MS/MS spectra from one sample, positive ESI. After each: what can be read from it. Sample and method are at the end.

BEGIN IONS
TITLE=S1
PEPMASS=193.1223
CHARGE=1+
91.0542 131 C7H7+ loss of C5H10O2
105.0699 170 C8H9+ loss of C4H8O2
131.0856 94 C10H11+ loss of C2H6O2
133.0649 82 C9H9O+ loss of C3H8O
133.1012 999 C10H13+ loss of C2H4O2
134.1045 49
135.0440 65 C8H7O2+ loss of C4H10
147.1169 86 C11H15+ loss of CH2O2
161.0597 104
175.1118 78 C12H15O+ loss of H2O
193.1224 158 C12H17O2+ precursor
END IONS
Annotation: Composition C12H17O2+; not identified further. Estimated probability 1.00. Elutes at 2.6 min.

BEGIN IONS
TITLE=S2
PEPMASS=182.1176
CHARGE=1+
67.0546 40 C5H7+ loss of C5H9NO2
69.0338 143 C4H5O+ loss of C6H11NO
69.0702 29
70.0654 855 C4H8N+ loss of C6H8O2
71.0494 27
86.0601 313 C4H8NO+ loss of C6H8O
95.0492 111 C6H7O+ loss of C4H9NO
97.0648 444 C6H9O+ loss of C4H7NO
112.0757 152 C6H10NO+ loss of C4H6O
113.0597 294 C6H9O2+ loss of C4H7N
154.0863 203 C8H12NO2+ loss of C2H4
182.1176 999 C10H16NO2+ precursor
END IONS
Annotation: Composition C10H16NO2+; not identified further. Estimated probability 0.98. Elutes at 2.6 min.

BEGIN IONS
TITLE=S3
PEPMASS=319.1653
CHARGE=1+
72.0811 63 C4H10N+
147.0804 37
160.0519 112 C10H8O2+•
174.0314 181 C10H6O3+•
175.0385 51 C10H7O3+ loss of C7H16N2O
189.0545 58 C11H9O3+ loss of C6H14N2O
213.0547 228
231.0654 999 C13H11O4+ loss of C4H12N2
232.0689 64
245.0449 107
302.1381 133 C17H20NO4+ loss of NH3
319.1656 165 C17H23N2O4+ precursor
END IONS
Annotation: Likely formula C17H22N2O4 ([M+H]+, ion C17H23N2O4+). Estimated probability 0.95. Elutes at 2.8 min.

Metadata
Source given for the study: C57BL/6N
MS platform: Q Exactive
Sample metadata: material: rodent bedding; time: post stress; latitude and longitude as deposited: 42.06 N, 87.67 W; extract: methanol-water (1:1); method: C18 reverse phase, positive mode, Q Exactive
Dataset: ONR Primary - Stool
MassIVE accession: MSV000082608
